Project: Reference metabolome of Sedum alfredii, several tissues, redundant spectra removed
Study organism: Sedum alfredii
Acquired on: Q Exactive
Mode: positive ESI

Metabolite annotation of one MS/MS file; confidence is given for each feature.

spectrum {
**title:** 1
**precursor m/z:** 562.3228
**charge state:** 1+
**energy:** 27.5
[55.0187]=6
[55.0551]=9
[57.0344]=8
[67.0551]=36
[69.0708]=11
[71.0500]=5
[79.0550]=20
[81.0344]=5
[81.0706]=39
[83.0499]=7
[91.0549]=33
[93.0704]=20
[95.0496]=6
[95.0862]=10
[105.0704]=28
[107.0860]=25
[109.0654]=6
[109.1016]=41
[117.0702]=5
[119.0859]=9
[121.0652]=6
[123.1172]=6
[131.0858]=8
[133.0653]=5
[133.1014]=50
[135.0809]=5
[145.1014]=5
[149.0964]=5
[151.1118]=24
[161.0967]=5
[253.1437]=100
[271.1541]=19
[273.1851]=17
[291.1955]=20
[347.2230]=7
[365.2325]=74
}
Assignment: Likely formula C27H44O11 ([M+NH4]+, ion C27H48NO11+). (p = 0.99).
Peak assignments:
  55.0187 = C3H3O+
  55.0551 = C4H7+
  57.0344 = C3H5O+
  67.0551 = C5H7+
  69.0708 = C5H9+
  71.0500 = C4H7O+
  79.0550 = C6H7+
  81.0344 = C5H5O+
  81.0706 = C6H9+
  83.0499 = C5H7O+
  91.0549 = C7H7+
  93.0704 = C7H9+
  95.0496 = C6H7O+
  95.0862 = C7H11+
  105.0704 = C8H9+
  107.0860 = C8H11+
  109.0654 = C7H9O+
  109.1016 = C8H13+
  117.0702 = C9H9+
  119.0859 = C9H11+
  121.0652 = C8H9O+
  123.1172 = C9H15+
  131.0858 = C10H11+
  133.0653 = C9H9O+
  133.1014 = C10H13+
  135.0809 = C9H11O+
  145.1014 = C11H13+
  149.0964 = C10H13O+
  151.1118 = C10H15O+
  161.0967 = C11H13O+
  253.1437 = C14H21O4+
  271.1541 = C14H23O5+
  273.1851 = C18H25O2+
  291.1955 = C18H27O3+
  365.2325 = C21H33O5+

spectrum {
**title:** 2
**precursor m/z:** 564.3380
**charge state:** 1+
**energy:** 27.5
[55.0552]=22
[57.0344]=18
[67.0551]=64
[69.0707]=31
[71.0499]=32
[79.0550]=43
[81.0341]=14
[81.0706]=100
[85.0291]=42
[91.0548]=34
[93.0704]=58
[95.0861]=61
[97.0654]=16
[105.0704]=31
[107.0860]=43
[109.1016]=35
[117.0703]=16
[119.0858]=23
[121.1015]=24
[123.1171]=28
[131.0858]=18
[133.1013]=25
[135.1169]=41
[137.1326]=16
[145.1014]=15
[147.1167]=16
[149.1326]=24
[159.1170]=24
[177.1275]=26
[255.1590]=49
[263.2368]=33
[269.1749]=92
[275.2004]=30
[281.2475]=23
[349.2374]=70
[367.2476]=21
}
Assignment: Likely formula C27H46O11 ([M+NH4]+, ion C27H50NO11+). (p = 0.93).
Peak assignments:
  55.0552 = C4H7+
  57.0344 = C3H5O+
  67.0551 = C5H7+
  69.0707 = C5H9+
  71.0499 = C4H7O+
  79.0550 = C6H7+
  81.0341 = C5H5O+
  81.0706 = C6H9+
  85.0291 = C4H5O2+
  91.0548 = C7H7+
  93.0704 = C7H9+
  95.0861 = C7H11+
  97.0654 = C6H9O+
  105.0704 = C8H9+
  107.0860 = C8H11+
  109.1016 = C8H13+
  117.0703 = C9H9+
  119.0858 = C9H11+
  121.1015 = C9H13+
  123.1171 = C9H15+
  131.0858 = C10H11+
  133.1013 = C10H13+
  135.1169 = C10H15+
  137.1326 = C10H17+
  145.1014 = C11H13+
  147.1167 = C11H15+
  149.1326 = C11H17+
  159.1170 = C12H15+
  177.1275 = C12H17O+
  255.1590 = C14H23O4+
  263.2368 = C18H31O+
  269.1749 = C15H25O4+
  281.2475 = C18H33O2+

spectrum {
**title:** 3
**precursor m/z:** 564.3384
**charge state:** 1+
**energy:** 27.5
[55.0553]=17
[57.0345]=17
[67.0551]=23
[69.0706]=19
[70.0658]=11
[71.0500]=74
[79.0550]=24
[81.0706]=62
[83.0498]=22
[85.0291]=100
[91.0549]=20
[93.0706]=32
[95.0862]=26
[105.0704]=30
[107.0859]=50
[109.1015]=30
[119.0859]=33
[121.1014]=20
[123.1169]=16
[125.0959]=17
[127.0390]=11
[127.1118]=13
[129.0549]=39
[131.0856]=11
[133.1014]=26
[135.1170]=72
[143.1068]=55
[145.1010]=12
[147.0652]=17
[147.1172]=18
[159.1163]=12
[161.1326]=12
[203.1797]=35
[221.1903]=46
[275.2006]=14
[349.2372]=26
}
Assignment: Likely formula C27H46O11 ([M+NH4]+, ion C27H50NO11+). (p = 0.92).
Peak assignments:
  55.0553 = C4H7+
  57.0345 = C3H5O+
  67.0551 = C5H7+
  69.0706 = C5H9+
  71.0500 = C4H7O+
  79.0550 = C6H7+
  81.0706 = C6H9+
  83.0498 = C5H7O+
  85.0291 = C4H5O2+
  91.0549 = C7H7+
  93.0706 = C7H9+
  95.0862 = C7H11+
  105.0704 = C8H9+
  107.0859 = C8H11+
  109.1015 = C8H13+
  119.0859 = C9H11+
  121.1014 = C9H13+
  123.1169 = C9H15+
  125.0959 = C8H13O+
  127.0390 = C6H7O3+
  127.1118 = C8H15O+
  129.0549 = C6H9O3+
  131.0856 = C10H11+
  133.1014 = C10H13+
  135.1170 = C10H15+
  143.1068 = C8H15O2+
  145.1010 = C11H13+
  147.0652 = C6H11O4+
  147.1172 = C11H15+
  161.1326 = C12H17+
  203.1797 = C15H23+
  221.1903 = C15H25O+
  275.2006 = C18H27O2+

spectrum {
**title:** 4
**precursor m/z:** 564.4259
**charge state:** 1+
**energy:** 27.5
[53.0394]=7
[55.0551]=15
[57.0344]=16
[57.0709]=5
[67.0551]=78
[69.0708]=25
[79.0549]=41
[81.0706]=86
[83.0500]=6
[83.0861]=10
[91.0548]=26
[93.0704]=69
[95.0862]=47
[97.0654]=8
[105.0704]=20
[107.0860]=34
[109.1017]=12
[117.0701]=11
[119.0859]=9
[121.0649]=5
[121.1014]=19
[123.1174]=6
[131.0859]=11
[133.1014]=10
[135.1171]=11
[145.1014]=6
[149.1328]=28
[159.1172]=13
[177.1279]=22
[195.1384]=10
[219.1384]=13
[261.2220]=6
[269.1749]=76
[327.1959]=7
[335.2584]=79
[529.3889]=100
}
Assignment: Likely formula C33H54O6 ([M+NH4]+, ion C33H58NO6+). (p = 0.99).
Peak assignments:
  53.0394 = C4H5+
  55.0551 = C4H7+
  57.0344 = C3H5O+
  57.0709 = C4H9+
  67.0551 = C5H7+
  69.0708 = C5H9+
  79.0549 = C6H7+
  81.0706 = C6H9+
  83.0500 = C5H7O+
  83.0861 = C6H11+
  91.0548 = C7H7+
  93.0704 = C7H9+
  95.0862 = C7H11+
  97.0654 = C6H9O+
  105.0704 = C8H9+
  107.0860 = C8H11+
  109.1017 = C8H13+
  117.0701 = C9H9+
  119.0859 = C9H11+
  121.0649 = C8H9O+
  121.1014 = C9H13+
  123.1174 = C9H15+
  131.0859 = C10H11+
  133.1014 = C10H13+
  135.1171 = C10H15+
  145.1014 = C11H13+
  149.1328 = C11H17+
  159.1172 = C12H15+
  177.1279 = C12H17O+
  195.1384 = C12H19O2+
  219.1384 = C14H19O2+
  261.2220 = C18H29O+
  269.1749 = C15H25O4+
  335.2584 = C21H35O3+
  529.3889 = C33H53O5+ loss of H2O + NH3

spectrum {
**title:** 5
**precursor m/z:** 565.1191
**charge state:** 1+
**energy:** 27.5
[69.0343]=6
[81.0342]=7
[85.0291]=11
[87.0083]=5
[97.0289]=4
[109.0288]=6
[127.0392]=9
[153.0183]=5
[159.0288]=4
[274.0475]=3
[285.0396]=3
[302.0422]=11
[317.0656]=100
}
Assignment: [M+H]+ of C25H24O15: Isorhamnetin 3-(6''-malonylglucoside), COc1cc(-c2oc3cc(O)cc(O)c3c(=O)c2OC2OC(COC(=O)CC(=O)O)C(O)C(O)C2O)ccc1O, or an isomer much like it. Likely class: Flavonoids. (p = 0.92).
Peak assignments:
  69.0343 = C4H5O+
  81.0342 = C5H5O+
  85.0291 = C4H5O2+
  87.0083 = C3H3O3+
  109.0288 = C6H5O2+
  127.0392 = C6H7O3+
  153.0183 = C7H5O4+
  159.0288 = C6H7O5+
  302.0422 = C15H10O7+•
  317.0656 = C16H13O7+
Structure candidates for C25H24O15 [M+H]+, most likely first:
  Isorhamnetin 3-(6''-malonylglucoside), COc1cc(-c2oc3cc(O)cc(O)c3c(=O)c2OC2OC(COC(=O)CC(=O)O)C(O)C(O)C2O)ccc1O 0.48
  none of these 0.52

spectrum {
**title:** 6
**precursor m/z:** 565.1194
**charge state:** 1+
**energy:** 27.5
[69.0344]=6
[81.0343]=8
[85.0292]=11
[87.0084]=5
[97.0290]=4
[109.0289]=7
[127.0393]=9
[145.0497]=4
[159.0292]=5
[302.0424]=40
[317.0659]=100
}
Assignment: [M+H]+ of C25H24O15: Isorhamnetin 3-(6''-malonylglucoside), COc1cc(-c2oc3cc(O)cc(O)c3c(=O)c2OC2OC(COC(=O)CC(=O)O)C(O)C(O)C2O)ccc1O, or an isomer much like it. Likely class: Flavonoids. (p = 0.91).
Peak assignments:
  69.0344 = C4H5O+
  81.0343 = C5H5O+
  85.0292 = C4H5O2+
  87.0084 = C3H3O3+
  109.0289 = C6H5O2+
  127.0393 = C6H7O3+
  159.0292 = C6H7O5+
  302.0424 = C15H10O7+•
  317.0659 = C16H13O7+
Structure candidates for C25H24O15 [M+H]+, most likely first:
  Isorhamnetin 3-(6''-malonylglucoside), COc1cc(-c2oc3cc(O)cc(O)c3c(=O)c2OC2OC(COC(=O)CC(=O)O)C(O)C(O)C2O)ccc1O 0.48
  none of these 0.52

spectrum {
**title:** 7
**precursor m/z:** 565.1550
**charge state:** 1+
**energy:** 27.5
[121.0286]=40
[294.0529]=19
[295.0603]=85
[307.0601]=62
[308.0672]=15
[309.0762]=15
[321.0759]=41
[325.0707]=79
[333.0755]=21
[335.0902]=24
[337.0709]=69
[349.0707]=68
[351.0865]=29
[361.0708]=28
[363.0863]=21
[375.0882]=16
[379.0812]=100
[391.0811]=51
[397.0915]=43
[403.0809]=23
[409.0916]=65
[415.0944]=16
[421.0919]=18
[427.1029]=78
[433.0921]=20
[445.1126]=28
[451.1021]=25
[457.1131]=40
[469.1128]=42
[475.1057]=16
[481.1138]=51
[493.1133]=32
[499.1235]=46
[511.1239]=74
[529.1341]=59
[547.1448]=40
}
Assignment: Level 2: Isoschaftoside | C26H28O14 | [M+H]+ | O=c1cc(-c2ccc(O)cc2)oc2c(C3OC(CO)C(O)C(O)C3O)c(O)c(C3OCC(O)C(O)C3O)c(O)c12 Could also be Schaftoside (O=c1cc(-c2ccc(O)cc2)oc2c(C3OCC(O)C(O)C3O)c(O)c(C3OC(CO)C(O)C(O)C3O)c(O)c12). Class: Phenylpropanoids and polyketides / Flavonoids.
Peak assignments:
  121.0286 = C7H5O2+
  294.0529 = C17H10O5+•
  295.0603 = C17H11O5+
  307.0601 = C18H11O5+
  309.0762 = C18H13O5+
  321.0759 = C19H13O5+
  325.0707 = C18H13O6+
  337.0709 = C19H13O6+
  351.0865 = C20H15O6+
  421.0919 = C23H17O8+
  427.1029 = C22H19O9+
  433.0921 = C24H17O8+
  457.1131 = C23H21O10+
  481.1138 = C25H21O10+ loss of CH8O4
  493.1133 = C26H21O10+ loss of H8O4
  499.1235 = C25H23O11+ loss of CH6O3
  511.1239 = C26H23O11+ loss of 3 H2O
  529.1341 = C26H25O12+ loss of 2 H2O
  547.1448 = C26H27O13+ loss of H2O

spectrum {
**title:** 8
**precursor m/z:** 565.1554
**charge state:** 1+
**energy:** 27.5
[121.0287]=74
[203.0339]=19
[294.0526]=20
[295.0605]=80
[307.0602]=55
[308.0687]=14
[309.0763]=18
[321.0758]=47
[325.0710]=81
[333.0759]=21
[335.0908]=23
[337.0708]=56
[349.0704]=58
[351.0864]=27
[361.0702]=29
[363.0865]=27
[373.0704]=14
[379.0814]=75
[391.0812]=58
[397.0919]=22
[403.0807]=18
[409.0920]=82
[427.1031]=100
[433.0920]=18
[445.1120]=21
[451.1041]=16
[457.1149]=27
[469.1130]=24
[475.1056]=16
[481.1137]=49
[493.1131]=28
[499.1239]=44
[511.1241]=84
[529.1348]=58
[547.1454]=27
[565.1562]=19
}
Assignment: C26H28O14, seen as [M+H]+. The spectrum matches Isoschaftoside, O=c1cc(-c2ccc(O)cc2)oc2c(C3OC(CO)C(O)C(O)C3O)c(O)c(C3OCC(O)C(O)C3O)c(O)c12 (MSI level 2). Class: Flavonoids.
Peak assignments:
  121.0287 = C7H5O2+
  203.0339 = C11H7O4+
  294.0526 = C17H10O5+•
  295.0605 = C17H11O5+
  307.0602 = C18H11O5+
  308.0687 = C18H12O5+•
  309.0763 = C18H13O5+
  321.0758 = C19H13O5+
  325.0710 = C18H13O6+
  337.0708 = C19H13O6+
  351.0864 = C20H15O6+
  397.0919 = C21H17O8+
  427.1031 = C22H19O9+
  433.0920 = C24H17O8+
  451.1041 = C24H19O9+
  457.1149 = C23H21O10+
  469.1130 = C24H21O10+ loss of C2H8O4
  481.1137 = C25H21O10+ loss of CH8O4
  493.1131 = C26H21O10+ loss of H8O4
  499.1239 = C25H23O11+ loss of CH6O3
  511.1241 = C26H23O11+ loss of 3 H2O
  529.1348 = C26H25O12+ loss of 2 H2O
  547.1454 = C26H27O13+ loss of H2O
  565.1562 = C26H29O14+ (precursor)

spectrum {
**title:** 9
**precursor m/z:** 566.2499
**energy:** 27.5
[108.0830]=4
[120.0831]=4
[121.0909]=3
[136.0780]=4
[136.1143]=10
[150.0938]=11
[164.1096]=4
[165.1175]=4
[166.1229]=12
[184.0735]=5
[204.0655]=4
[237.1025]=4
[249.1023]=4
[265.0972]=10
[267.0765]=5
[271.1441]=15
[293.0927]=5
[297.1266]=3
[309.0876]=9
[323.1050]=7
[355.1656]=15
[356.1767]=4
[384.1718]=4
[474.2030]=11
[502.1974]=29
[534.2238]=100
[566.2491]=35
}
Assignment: No annotation.

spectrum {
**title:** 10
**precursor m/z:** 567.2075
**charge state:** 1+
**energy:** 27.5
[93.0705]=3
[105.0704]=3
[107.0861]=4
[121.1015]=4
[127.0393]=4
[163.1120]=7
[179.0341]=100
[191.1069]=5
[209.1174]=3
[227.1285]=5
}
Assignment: Best ion formula, uncertain: C27H35O13+. (p = 0.89).
Peak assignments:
  121.1015 = C9H13+
  163.1120 = C11H15O+
  179.0341 = C9H7O4+
  191.1069 = C12H15O2+
  227.1285 = C12H19O4+

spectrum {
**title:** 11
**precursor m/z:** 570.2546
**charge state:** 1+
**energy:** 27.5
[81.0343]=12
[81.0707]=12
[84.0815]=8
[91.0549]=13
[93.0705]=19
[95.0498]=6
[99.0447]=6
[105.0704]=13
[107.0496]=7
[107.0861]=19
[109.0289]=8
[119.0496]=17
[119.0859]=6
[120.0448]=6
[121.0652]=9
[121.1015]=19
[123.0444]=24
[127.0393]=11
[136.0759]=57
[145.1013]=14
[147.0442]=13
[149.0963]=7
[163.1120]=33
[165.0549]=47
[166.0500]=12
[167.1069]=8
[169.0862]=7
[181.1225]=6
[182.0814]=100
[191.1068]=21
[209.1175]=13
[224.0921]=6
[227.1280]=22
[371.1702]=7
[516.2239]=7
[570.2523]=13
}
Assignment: Best ion formula, uncertain: C27H40NO12+. (p = 0.83).
Peak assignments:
  81.0343 = C5H5O+
  81.0707 = C6H9+
  84.0815 = C5H10N+
  91.0549 = C7H7+
  93.0705 = C7H9+
  95.0498 = C6H7O+
  99.0447 = C5H7O2+
  105.0704 = C8H9+
  107.0496 = C7H7O+
  107.0861 = C8H11+
  109.0289 = C6H5O2+
  119.0496 = C8H7O+
  119.0859 = C9H11+
  120.0448 = C7H6NO+
  121.0652 = C8H9O+
  121.1015 = C9H13+
  123.0444 = C7H7O2+
  127.0393 = C6H7O3+
  136.0759 = C8H10NO+
  145.1013 = C11H13+
  147.0442 = C9H7O2+
  149.0963 = C10H13O+
  163.1120 = C11H15O+
  165.0549 = C9H9O3+
  166.0500 = C8H8NO3+
  167.1069 = C10H15O2+
  169.0862 = C9H13O3+
  181.1225 = C11H17O2+
  182.0814 = C9H12NO3+
  191.1068 = C12H15O2+
  209.1175 = C12H17O3+
  224.0921 = C11H14NO4+
  227.1280 = C12H19O4+
  371.1702 = C18H27O8+
  516.2239 = C27H34NO9+ loss of 3 H2O
  570.2523 = C27H40NO12+ (precursor)

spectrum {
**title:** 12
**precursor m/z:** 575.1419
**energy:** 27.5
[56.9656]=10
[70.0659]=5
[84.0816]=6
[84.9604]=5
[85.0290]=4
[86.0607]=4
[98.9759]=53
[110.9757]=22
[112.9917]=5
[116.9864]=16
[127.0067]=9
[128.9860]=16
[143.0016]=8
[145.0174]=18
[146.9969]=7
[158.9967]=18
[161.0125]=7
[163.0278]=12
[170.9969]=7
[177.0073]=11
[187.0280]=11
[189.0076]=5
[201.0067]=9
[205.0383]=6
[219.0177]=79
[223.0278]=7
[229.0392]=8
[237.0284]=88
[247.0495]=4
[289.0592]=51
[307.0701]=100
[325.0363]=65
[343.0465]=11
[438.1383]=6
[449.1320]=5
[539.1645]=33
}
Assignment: Unassigned.

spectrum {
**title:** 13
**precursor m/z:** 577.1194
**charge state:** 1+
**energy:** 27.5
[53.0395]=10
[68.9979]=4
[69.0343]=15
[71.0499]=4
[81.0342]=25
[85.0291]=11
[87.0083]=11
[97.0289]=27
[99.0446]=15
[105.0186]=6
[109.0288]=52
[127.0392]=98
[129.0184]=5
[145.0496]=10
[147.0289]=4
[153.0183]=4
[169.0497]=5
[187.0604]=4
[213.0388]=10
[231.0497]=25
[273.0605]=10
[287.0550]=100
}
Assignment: Composition C26H25O15+; not identified further. Likely class: Flavonoids. (p = 1.00).
Peak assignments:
  53.0395 = C4H5+
  68.9979 = C3HO2+
  69.0343 = C4H5O+
  81.0342 = C5H5O+
  85.0291 = C4H5O2+
  87.0083 = C3H3O3+
  97.0289 = C5H5O2+
  99.0446 = C5H7O2+
  105.0186 = C3H5O4+
  109.0288 = C6H5O2+
  127.0392 = C6H7O3+
  129.0184 = C5H5O4+
  145.0496 = C6H9O4+
  153.0183 = C7H5O4+
  169.0497 = C8H9O4+
  187.0604 = C8H11O5+
  231.0497 = C9H11O7+
  273.0605 = C11H13O8+
  287.0550 = C15H11O6+

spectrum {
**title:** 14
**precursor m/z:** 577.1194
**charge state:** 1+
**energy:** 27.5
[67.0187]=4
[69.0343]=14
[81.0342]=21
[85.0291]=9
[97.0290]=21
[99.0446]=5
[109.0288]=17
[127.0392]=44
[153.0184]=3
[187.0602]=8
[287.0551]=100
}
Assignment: Composition C26H25O15+; not identified further. Likely class: Flavonoids. (p = 1.00).
Peak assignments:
  69.0343 = C4H5O+
  81.0342 = C5H5O+
  85.0291 = C4H5O2+
  97.0290 = C5H5O2+
  99.0446 = C5H7O2+
  109.0288 = C6H5O2+
  127.0392 = C6H7O3+
  187.0602 = C8H11O5+
  287.0551 = C15H11O6+

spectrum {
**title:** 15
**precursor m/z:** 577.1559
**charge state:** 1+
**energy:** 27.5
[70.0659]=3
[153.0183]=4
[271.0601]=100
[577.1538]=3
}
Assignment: Composition C27H29O14+; not identified further. Likely class: Flavonoids. (p = 1.00).
Peak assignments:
  271.0601 = C15H11O5+
  577.1538 = C27H29O14+ (precursor)

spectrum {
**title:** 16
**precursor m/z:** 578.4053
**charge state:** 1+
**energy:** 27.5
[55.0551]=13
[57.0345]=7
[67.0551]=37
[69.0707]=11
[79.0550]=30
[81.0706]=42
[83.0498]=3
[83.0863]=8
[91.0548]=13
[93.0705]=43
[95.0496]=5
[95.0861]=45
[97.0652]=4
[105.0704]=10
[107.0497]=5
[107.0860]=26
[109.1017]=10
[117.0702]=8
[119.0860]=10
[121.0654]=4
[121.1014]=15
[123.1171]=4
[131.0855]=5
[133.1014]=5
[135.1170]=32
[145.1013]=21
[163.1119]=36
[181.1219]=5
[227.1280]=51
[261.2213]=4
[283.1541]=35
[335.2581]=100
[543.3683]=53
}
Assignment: Likely formula C33H52O7 ([M+NH4]+, ion C33H56NO7+). (p = 0.98).
Peak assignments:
  55.0551 = C4H7+
  57.0345 = C3H5O+
  67.0551 = C5H7+
  69.0707 = C5H9+
  79.0550 = C6H7+
  81.0706 = C6H9+
  83.0863 = C6H11+
  91.0548 = C7H7+
  93.0705 = C7H9+
  95.0496 = C6H7O+
  95.0861 = C7H11+
  105.0704 = C8H9+
  107.0497 = C7H7O+
  107.0860 = C8H11+
  109.1017 = C8H13+
  117.0702 = C9H9+
  119.0860 = C9H11+
  121.0654 = C8H9O+
  121.1014 = C9H13+
  131.0855 = C10H11+
  133.1014 = C10H13+
  135.1170 = C10H15+
  145.1013 = C11H13+
  163.1119 = C11H15O+
  227.1280 = C12H19O4+
  283.1541 = C15H23O5+
  335.2581 = C21H35O3+
  543.3683 = C33H51O6+ loss of H2O + NH3

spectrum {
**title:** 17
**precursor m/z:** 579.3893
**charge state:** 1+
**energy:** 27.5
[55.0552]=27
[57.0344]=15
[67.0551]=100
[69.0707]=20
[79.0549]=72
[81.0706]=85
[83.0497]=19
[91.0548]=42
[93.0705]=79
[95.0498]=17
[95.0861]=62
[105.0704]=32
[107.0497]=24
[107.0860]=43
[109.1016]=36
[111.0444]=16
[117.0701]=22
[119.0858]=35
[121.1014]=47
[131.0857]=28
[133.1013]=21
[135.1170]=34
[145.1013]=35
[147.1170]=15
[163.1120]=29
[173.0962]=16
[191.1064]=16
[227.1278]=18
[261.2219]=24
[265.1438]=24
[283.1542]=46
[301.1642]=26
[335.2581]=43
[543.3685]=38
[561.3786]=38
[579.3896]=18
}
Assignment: Composition C33H55O8+; not identified further. (p = 0.97).
Peak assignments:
  55.0552 = C4H7+
  57.0344 = C3H5O+
  67.0551 = C5H7+
  69.0707 = C5H9+
  79.0549 = C6H7+
  81.0706 = C6H9+
  83.0497 = C5H7O+
  91.0548 = C7H7+
  93.0705 = C7H9+
  95.0498 = C6H7O+
  95.0861 = C7H11+
  105.0704 = C8H9+
  107.0497 = C7H7O+
  107.0860 = C8H11+
  109.1016 = C8H13+
  111.0444 = C6H7O2+
  117.0701 = C9H9+
  119.0858 = C9H11+
  121.1014 = C9H13+
  131.0857 = C10H11+
  133.1013 = C10H13+
  135.1170 = C10H15+
  145.1013 = C11H13+
  147.1170 = C11H15+
  163.1120 = C11H15O+
  173.0962 = C12H13O+
  191.1064 = C12H15O2+
  227.1278 = C12H19O4+
  261.2219 = C18H29O+
  265.1438 = C15H21O4+
  283.1542 = C15H23O5+
  335.2581 = C21H35O3+
  543.3685 = C33H51O6+ loss of 2 H2O
  561.3786 = C33H53O7+ loss of H2O
  579.3896 = C33H55O8+ (precursor)

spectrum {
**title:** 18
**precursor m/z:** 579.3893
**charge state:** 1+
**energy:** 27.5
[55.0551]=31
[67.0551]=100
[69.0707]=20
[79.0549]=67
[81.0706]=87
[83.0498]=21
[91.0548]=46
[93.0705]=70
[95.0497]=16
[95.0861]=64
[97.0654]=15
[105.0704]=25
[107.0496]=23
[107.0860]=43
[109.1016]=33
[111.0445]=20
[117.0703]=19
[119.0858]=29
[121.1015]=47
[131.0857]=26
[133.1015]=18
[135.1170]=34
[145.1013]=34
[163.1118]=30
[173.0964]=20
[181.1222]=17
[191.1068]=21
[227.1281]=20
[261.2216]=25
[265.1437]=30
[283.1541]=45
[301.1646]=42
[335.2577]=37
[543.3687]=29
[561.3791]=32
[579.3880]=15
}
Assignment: Composition C33H55O8+; not identified further. (p = 0.97).
Peak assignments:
  55.0551 = C4H7+
  67.0551 = C5H7+
  69.0707 = C5H9+
  79.0549 = C6H7+
  81.0706 = C6H9+
  83.0498 = C5H7O+
  91.0548 = C7H7+
  93.0705 = C7H9+
  95.0497 = C6H7O+
  95.0861 = C7H11+
  97.0654 = C6H9O+
  105.0704 = C8H9+
  107.0496 = C7H7O+
  107.0860 = C8H11+
  109.1016 = C8H13+
  111.0445 = C6H7O2+
  117.0703 = C9H9+
  119.0858 = C9H11+
  121.1015 = C9H13+
  131.0857 = C10H11+
  133.1015 = C10H13+
  135.1170 = C10H15+
  145.1013 = C11H13+
  163.1118 = C11H15O+
  173.0964 = C12H13O+
  181.1222 = C11H17O2+
  191.1068 = C12H15O2+
  227.1281 = C12H19O4+
  261.2216 = C18H29O+
  265.1437 = C15H21O4+
  283.1541 = C15H23O5+
  301.1646 = C15H25O6+
  543.3687 = C33H51O6+ loss of 2 H2O
  561.3791 = C33H53O7+ loss of H2O
  579.3880 = C33H55O8+ (precursor)
